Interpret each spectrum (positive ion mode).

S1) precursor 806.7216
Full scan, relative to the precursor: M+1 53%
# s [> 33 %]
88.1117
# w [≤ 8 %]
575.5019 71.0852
The ion is C50H96NO6+. Class: Glycerolipids. It comes off at 1378 s. Energy setting: 30.
Peaks:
  575.5019 = C37H67O4+
  71.0852 = C5H11+

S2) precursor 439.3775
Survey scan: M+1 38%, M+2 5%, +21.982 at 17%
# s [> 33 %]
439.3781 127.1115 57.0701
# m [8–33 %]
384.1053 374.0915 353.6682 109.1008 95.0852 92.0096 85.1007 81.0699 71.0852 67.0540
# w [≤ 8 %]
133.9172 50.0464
The ion is C27H51O4+. Possibly formed in the source. It comes off at 1378 s. Energy setting: 30.
Peaks:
  439.3781 = precursor
  127.1115 = C8H15O+
  109.1008 = C8H13+
  95.0852 = C7H11+
  85.1007 = C6H13+
  81.0699 = C6H9+
  71.0852 = C5H11+
  67.0540 = C5H7+
  57.0701 = C4H9+

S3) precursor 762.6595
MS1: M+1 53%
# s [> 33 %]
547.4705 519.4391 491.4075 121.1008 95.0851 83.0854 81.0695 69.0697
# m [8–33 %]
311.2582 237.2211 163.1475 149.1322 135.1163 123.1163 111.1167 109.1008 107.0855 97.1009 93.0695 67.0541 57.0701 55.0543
[M+NH4]+ of TG 44:3, C47H84O6 (rule-based lipid annotation). It comes off at 1380 s. Energy setting: 30.
Peaks:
  547.4705 = C35H63O4+
  519.4391 = C33H59O4+
  491.4075 = C31H55O4+
  311.2582 = C19H35O3+
  237.2211 = C16H29O+
  163.1475 = C12H19+
  149.1322 = C11H17+
  135.1163 = C10H15+
  123.1163 = C9H15+
  121.1008 = C9H13+
  111.1167 = C8H15+
  109.1008 = C8H13+
  107.0855 = C8H11+
  97.1009 = C7H13+
  95.0851 = C7H11+
  93.0695 = C7H9+
  83.0854 = C6H11+
  81.0695 = C6H9+
  69.0697 = C5H9+
  67.0541 = C5H7+
  57.0701 = C4H9+
  55.0543 = C4H7+

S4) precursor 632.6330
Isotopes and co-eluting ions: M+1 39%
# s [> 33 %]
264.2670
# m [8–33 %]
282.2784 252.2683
ceramide; Cer 18:1;O2/24:0; C42H83NO3; [M+H-H2O]+. It comes off at 1382 s. Energy setting: 30.
Peaks:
  282.2784 = C18H36NO+
  264.2670 = C18H34N+
  252.2683 = C17H34N+

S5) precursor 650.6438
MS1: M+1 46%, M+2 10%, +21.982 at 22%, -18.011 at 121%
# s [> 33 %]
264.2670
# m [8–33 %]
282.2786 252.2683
ceramide; Cer 18:1;O2/24:0; C42H83NO3; [M+H]+. It comes off at 1383 s. Energy setting: 30.
Peaks:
  282.2786 = C18H36NO+
  264.2670 = C18H34N+
  252.2683 = C17H34N+

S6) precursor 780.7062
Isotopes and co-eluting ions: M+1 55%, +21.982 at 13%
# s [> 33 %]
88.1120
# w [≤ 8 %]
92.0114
The ion is C48H94NO6+. Class: Glycerolipids. It comes off at 1383 s. Energy setting: 30.

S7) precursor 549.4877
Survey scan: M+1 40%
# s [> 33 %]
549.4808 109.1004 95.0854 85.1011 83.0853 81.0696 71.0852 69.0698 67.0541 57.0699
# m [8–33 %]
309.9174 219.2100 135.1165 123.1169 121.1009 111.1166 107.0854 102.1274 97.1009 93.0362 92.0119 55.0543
Unassigned. It comes off at 1384 s. Energy setting: 30.

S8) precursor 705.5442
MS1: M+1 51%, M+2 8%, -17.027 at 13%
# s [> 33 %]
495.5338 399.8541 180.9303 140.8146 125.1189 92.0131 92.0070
Unknown. It comes off at 1387 s. Energy setting: 30.

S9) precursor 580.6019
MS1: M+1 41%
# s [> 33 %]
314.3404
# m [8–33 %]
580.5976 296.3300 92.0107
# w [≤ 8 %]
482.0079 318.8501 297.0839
The ion is C38H78NO2+. Class: Fatty Acyls. It comes off at 1387 s. Energy setting: 30.
Peaks:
  580.5976 = precursor
  314.3404 = C20H44NO+
  296.3300 = C20H42N+

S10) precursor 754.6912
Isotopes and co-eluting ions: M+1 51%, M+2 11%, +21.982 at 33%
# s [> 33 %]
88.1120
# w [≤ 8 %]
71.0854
The ion is C46H92NO6+. It comes off at 1388 s. Energy setting: 30.
Peaks:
  71.0854 = C5H11+

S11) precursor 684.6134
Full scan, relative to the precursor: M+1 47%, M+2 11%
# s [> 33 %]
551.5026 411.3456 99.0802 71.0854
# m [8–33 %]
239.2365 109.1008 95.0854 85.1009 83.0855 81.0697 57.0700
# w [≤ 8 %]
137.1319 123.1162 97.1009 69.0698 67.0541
[M+NH4]+ of TG 38:0, C41H78O6 (rule-based lipid annotation). It comes off at 1388 s. Energy setting: 30.
Peaks:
  551.5026 = C35H67O4+
  411.3456 = C25H47O4+
  239.2365 = C16H31O+
  137.1319 = C10H17+
  123.1162 = C9H15+
  109.1008 = C8H13+
  99.0802 = C6H11O+
  97.1009 = C7H13+
  95.0854 = C7H11+
  85.1009 = C6H13+
  83.0855 = C6H11+
  81.0697 = C6H9+
  71.0854 = C5H11+
  69.0698 = C5H9+
  67.0541 = C5H7+
  57.0700 = C4H9+

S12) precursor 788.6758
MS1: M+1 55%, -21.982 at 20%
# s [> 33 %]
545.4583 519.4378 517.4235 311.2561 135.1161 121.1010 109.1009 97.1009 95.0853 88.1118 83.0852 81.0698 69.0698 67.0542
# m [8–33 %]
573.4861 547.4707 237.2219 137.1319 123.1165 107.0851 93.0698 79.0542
The ion is C49H90NO6+. Class: Glycerolipids. It comes off at 1388 s. Energy setting: 30.
Peaks:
  573.4861 = C37H65O4+
  547.4707 = C35H63O4+
  519.4378 = C33H59O4+
  517.4235 = C33H57O4+
  311.2561 = C19H35O3+
  137.1319 = C10H17+
  135.1161 = C10H15+
  123.1165 = C9H15+
  121.1010 = C9H13+
  109.1009 = C8H13+
  107.0851 = C8H11+
  97.1009 = C7H13+
  95.0853 = C7H11+
  93.0698 = C7H9+
  83.0852 = C6H11+
  81.0698 = C6H9+
  79.0542 = C6H7+
  69.0698 = C5H9+
  67.0542 = C5H7+

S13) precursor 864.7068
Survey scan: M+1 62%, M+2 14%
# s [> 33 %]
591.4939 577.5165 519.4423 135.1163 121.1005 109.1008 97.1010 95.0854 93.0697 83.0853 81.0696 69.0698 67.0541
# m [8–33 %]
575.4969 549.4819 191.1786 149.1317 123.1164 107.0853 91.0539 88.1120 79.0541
The ion is C55H94NO6+. Class: Glycerolipids. It comes off at 1390 s. Energy setting: 30.
Peaks:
  577.5165 = C37H69O4+
  519.4423 = C36H57NO+•
  191.1786 = C14H23+
  149.1317 = C11H17+
  135.1163 = C10H15+
  123.1164 = C9H15+
  121.1005 = C9H13+
  109.1008 = C8H13+
  107.0853 = C8H11+
  97.1010 = C7H13+
  95.0854 = C7H11+
  93.0697 = C7H9+
  91.0539 = C7H7+
  83.0853 = C6H11+
  81.0696 = C6H9+
  79.0541 = C6H7+
  69.0698 = C5H9+
  67.0541 = C5H7+

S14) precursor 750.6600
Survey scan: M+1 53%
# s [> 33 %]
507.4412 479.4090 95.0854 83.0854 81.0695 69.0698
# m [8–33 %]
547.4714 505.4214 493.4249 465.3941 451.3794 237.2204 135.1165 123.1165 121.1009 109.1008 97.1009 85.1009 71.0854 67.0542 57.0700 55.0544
Lipid: TG 43:2 (C46H84O6, [M+NH4]+). Only the total of carbons and double bonds is known. It comes off at 1393 s. Energy setting: 30.
Peaks:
  547.4714 = C35H63O4+
  507.4412 = C32H59O4+
  493.4249 = C31H57O4+
  479.4090 = C30H55O4+
  465.3941 = C29H53O4+
  237.2204 = C16H29O+
  135.1165 = C10H15+
  123.1165 = C9H15+
  121.1009 = C9H13+
  109.1008 = C8H13+
  97.1009 = C7H13+
  95.0854 = C7H11+
  85.1009 = C6H13+
  83.0854 = C6H11+
  81.0695 = C6H9+
  71.0854 = C5H11+
  69.0698 = C5H9+
  67.0542 = C5H7+
  57.0700 = C4H9+
  55.0544 = C4H7+

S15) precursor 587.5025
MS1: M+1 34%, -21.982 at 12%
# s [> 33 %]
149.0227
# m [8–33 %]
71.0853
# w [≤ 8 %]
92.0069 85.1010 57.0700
The ion is C38H67O4+. Class: Benzene and substituted derivatives. It comes off at 1395 s. Energy setting: 30.
Peaks:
  149.0227 = C8H5O3+
  85.1010 = C6H13+
  71.0853 = C5H11+
  57.0700 = C4H9+

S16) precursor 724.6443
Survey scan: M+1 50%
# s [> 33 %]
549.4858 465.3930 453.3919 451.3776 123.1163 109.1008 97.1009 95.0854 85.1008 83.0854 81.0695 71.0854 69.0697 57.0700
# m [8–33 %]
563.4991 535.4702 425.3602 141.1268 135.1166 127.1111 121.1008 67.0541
triacylglycerol; TG 41:1; C44H82O6; [M+NH4]+. Sum composition; the individual chains are not resolved. It comes off at 1395 s. Energy setting: 30.
Peaks:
  549.4858 = C35H65O4+
  535.4702 = C34H63O4+
  465.3930 = C29H53O4+
  453.3919 = C28H53O4+
  451.3776 = C28H51O4+
  425.3602 = C26H49O4+
  141.1268 = C9H17O+
  135.1166 = C10H15+
  127.1111 = C8H15O+
  123.1163 = C9H15+
  121.1008 = C9H13+
  109.1008 = C8H13+
  97.1009 = C7H13+
  95.0854 = C7H11+
  85.1008 = C6H13+
  83.0854 = C6H11+
  81.0695 = C6H9+
  71.0854 = C5H11+
  69.0697 = C5H9+
  67.0541 = C5H7+
  57.0700 = C4H9+

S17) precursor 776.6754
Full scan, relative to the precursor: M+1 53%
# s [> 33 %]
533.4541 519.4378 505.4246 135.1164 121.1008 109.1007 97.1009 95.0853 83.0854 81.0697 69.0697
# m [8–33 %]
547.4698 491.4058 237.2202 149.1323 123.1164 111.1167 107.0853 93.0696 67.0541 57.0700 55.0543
[M+NH4]+ of TG 45:3, C48H86O6 (rule-based lipid annotation). It comes off at 1395 s. Energy setting: 30.
Peaks:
  547.4698 = C35H63O4+
  533.4541 = C34H61O4+
  519.4378 = C33H59O4+
  505.4246 = C32H57O4+
  237.2202 = C16H29O+
  149.1323 = C11H17+
  135.1164 = C10H15+
  123.1164 = C9H15+
  121.1008 = C9H13+
  111.1167 = C8H15+
  109.1007 = C8H13+
  107.0853 = C8H11+
  97.1009 = C7H13+
  95.0853 = C7H11+
  93.0696 = C7H9+
  83.0854 = C6H11+
  81.0697 = C6H9+
  69.0697 = C5H9+
  67.0541 = C5H7+
  57.0700 = C4H9+
  55.0543 = C4H7+

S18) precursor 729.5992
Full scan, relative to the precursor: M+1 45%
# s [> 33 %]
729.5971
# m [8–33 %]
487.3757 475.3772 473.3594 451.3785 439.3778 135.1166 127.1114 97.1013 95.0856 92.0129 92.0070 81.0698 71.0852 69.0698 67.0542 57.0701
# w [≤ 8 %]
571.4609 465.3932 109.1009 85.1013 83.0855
Tentative composition C44H82NaO6+. It comes off at 1397 s. Energy setting: 30.
Peaks:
  729.5971 = precursor
  487.3757 = C29H52NaO4+
  475.3772 = C30H51O4+
  473.3594 = C28H50NaO4+
  465.3932 = C29H53O4+
  451.3785 = C28H51O4+
  439.3778 = C27H51O4+
  135.1166 = C10H15+
  127.1114 = C8H15O+
  109.1009 = C8H13+
  97.1013 = C7H13+
  95.0856 = C7H11+
  85.1013 = C6H13+
  83.0855 = C6H11+
  81.0698 = C6H9+
  71.0852 = C5H11+
  69.0698 = C5H9+
  67.0542 = C5H7+
  57.0701 = C4H9+

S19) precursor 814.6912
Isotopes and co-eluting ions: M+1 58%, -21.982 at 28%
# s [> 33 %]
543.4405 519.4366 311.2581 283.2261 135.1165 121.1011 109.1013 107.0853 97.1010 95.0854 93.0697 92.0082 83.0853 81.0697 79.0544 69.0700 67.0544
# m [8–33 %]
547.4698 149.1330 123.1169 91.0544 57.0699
Lipid: TG 48:5 (C51H88O6, [M+NH4]+). It comes off at 1398 s. Energy setting: 30.
Peaks:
  547.4698 = C35H63O4+
  543.4405 = C35H59O4+
  311.2581 = C19H35O3+
  283.2261 = C17H31O3+
  149.1330 = C11H17+
  135.1165 = C10H15+
  123.1169 = C9H15+
  121.1011 = C9H13+
  109.1013 = C8H13+
  107.0853 = C8H11+
  97.1010 = C7H13+
  95.0854 = C7H11+
  93.0697 = C7H9+
  91.0544 = C7H7+
  83.0853 = C6H11+
  81.0697 = C6H9+
  79.0544 = C6H7+
  69.0700 = C5H9+
  67.0544 = C5H7+
  57.0699 = C4H9+

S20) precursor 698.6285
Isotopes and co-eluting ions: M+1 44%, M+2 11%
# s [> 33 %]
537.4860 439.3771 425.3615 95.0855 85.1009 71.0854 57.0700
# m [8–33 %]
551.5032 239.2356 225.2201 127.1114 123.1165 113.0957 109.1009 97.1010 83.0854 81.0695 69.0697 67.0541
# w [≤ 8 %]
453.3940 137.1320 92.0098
Lipid: TG 39:0 (C42H80O6, [M+NH4]+). Only the total of carbons and double bonds is known. It comes off at 1401 s. Energy setting: 30.
Peaks:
  551.5032 = C35H67O4+
  537.4860 = C34H65O4+
  453.3940 = C28H53O4+
  439.3771 = C27H51O4+
  425.3615 = C26H49O4+
  239.2356 = C16H31O+
  225.2201 = C15H29O+
  137.1320 = C10H17+
  127.1114 = C8H15O+
  123.1165 = C9H15+
  113.0957 = C7H13O+
  109.1009 = C8H13+
  97.1010 = C7H13+
  95.0855 = C7H11+
  85.1009 = C6H13+
  83.0854 = C6H11+
  81.0695 = C6H9+
  71.0854 = C5H11+
  69.0697 = C5H9+
  67.0541 = C5H7+
  57.0700 = C4H9+

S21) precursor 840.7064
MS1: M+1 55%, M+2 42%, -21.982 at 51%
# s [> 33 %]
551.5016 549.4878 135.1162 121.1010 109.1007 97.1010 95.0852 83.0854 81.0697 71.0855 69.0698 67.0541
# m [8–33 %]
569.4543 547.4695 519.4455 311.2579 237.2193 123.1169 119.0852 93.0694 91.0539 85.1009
triacylglycerol; TG 50:6; C53H90O6; [M+NH4]+. It comes off at 1401 s. Energy setting: 30.
Peaks:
  569.4543 = C37H61O4+
  551.5016 = C35H67O4+
  549.4878 = C35H65O4+
  547.4695 = C35H63O4+
  311.2579 = C19H35O3+
  135.1162 = C10H15+
  123.1169 = C9H15+
  121.1010 = C9H13+
  119.0852 = C9H11+
  109.1007 = C8H13+
  97.1010 = C7H13+
  95.0852 = C7H11+
  93.0694 = C7H9+
  91.0539 = C7H7+
  85.1009 = C6H13+
  83.0854 = C6H11+
  81.0697 = C6H9+
  71.0855 = C5H11+
  69.0698 = C5H9+
  67.0541 = C5H7+

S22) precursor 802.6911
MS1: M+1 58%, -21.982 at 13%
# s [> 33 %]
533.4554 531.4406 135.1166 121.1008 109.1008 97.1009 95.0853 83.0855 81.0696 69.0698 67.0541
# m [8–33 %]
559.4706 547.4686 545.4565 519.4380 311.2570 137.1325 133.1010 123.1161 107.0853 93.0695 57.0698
[M+NH4]+ of TG 47:4, C50H88O6 (rule-based lipid annotation). It comes off at 1404 s. Energy setting: 30.
Peaks:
  559.4706 = C36H63O4+
  547.4686 = C35H63O4+
  545.4565 = C35H61O4+
  533.4554 = C34H61O4+
  531.4406 = C34H59O4+
  519.4380 = C33H59O4+
  311.2570 = C19H35O3+
  137.1325 = C10H17+
  135.1166 = C10H15+
  133.1010 = C10H13+
  123.1161 = C9H15+
  121.1008 = C9H13+
  109.1008 = C8H13+
  107.0853 = C8H11+
  97.1009 = C7H13+
  95.0853 = C7H11+
  93.0695 = C7H9+
  83.0855 = C6H11+
  81.0696 = C6H9+
  69.0698 = C5H9+
  67.0541 = C5H7+
  57.0698 = C4H9+

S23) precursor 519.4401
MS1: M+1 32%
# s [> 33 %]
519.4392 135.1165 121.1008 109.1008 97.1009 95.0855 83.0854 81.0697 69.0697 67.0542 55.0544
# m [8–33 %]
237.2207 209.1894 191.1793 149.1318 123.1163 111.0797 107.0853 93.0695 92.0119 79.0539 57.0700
The ion is C33H59O4+. Class: Glycerolipids. Possibly formed in the source. It comes off at 1408 s. Energy setting: 30.
Peaks:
  519.4392 = precursor
  237.2207 = C16H29O+
  209.1894 = C14H25O+
  191.1793 = C14H23+
  149.1318 = C11H17+
  135.1165 = C10H15+
  123.1163 = C9H15+
  121.1008 = C9H13+
  111.0797 = C7H11O+
  109.1008 = C8H13+
  107.0853 = C8H11+
  97.1009 = C7H13+
  95.0855 = C7H11+
  93.0695 = C7H9+
  83.0854 = C6H11+
  81.0697 = C6H9+
  79.0539 = C6H7+
  69.0697 = C5H9+
  67.0542 = C5H7+
  57.0700 = C4H9+
  55.0544 = C4H7+

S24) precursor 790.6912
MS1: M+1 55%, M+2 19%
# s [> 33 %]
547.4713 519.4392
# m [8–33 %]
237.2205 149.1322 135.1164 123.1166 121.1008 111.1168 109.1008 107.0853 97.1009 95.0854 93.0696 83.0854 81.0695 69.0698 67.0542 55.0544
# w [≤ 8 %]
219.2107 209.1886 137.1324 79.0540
[M+NH4]+ of TG 46:3, C49H88O6 (rule-based lipid annotation). It comes off at 1409 s. Energy setting: 30.
Peaks:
  547.4713 = C35H63O4+
  519.4392 = C33H59O4+
  237.2205 = C16H29O+
  219.2107 = C16H27+
  209.1886 = C14H25O+
  149.1322 = C11H17+
  137.1324 = C10H17+
  135.1164 = C10H15+
  123.1166 = C9H15+
  121.1008 = C9H13+
  111.1168 = C8H15+
  109.1008 = C8H13+
  107.0853 = C8H11+
  97.1009 = C7H13+
  95.0854 = C7H11+
  93.0696 = C7H9+
  83.0854 = C6H11+
  81.0695 = C6H9+
  79.0540 = C6H7+
  69.0698 = C5H9+
  67.0542 = C5H7+
  55.0544 = C4H7+

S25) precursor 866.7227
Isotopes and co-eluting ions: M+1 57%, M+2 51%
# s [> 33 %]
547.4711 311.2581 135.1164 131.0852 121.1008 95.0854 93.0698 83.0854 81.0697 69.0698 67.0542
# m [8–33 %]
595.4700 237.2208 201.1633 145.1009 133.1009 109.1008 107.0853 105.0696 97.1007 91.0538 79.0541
Lipid: TG 52:7 (C55H92O6, [M+NH4]+). Sum composition; the individual chains are not resolved. It comes off at 1411 s. Energy setting: 30.
Peaks:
  595.4700 = C39H63O4+
  547.4711 = C35H63O4+
  311.2581 = C19H35O3+
  237.2208 = C16H29O+
  201.1633 = C15H21+
  145.1009 = C11H13+
  135.1164 = C10H15+
  133.1009 = C10H13+
  131.0852 = C10H11+
  121.1008 = C9H13+
  109.1008 = C8H13+
  107.0853 = C8H11+
  105.0696 = C8H9+
  97.1007 = C7H13+
  95.0854 = C7H11+
  93.0698 = C7H9+
  91.0538 = C7H7+
  83.0854 = C6H11+
  81.0697 = C6H9+
  79.0541 = C6H7+
  69.0698 = C5H9+
  67.0542 = C5H7+

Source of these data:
Organism or sample type: Mus musculus
Instrument: Thermo Q Exactive Orbitrap
Time: 96 h
Material: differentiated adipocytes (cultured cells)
Dose: 100 uM
Treatment: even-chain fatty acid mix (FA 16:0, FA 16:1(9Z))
Genotype: wild type
Strain: 3T3-L1
Dataset: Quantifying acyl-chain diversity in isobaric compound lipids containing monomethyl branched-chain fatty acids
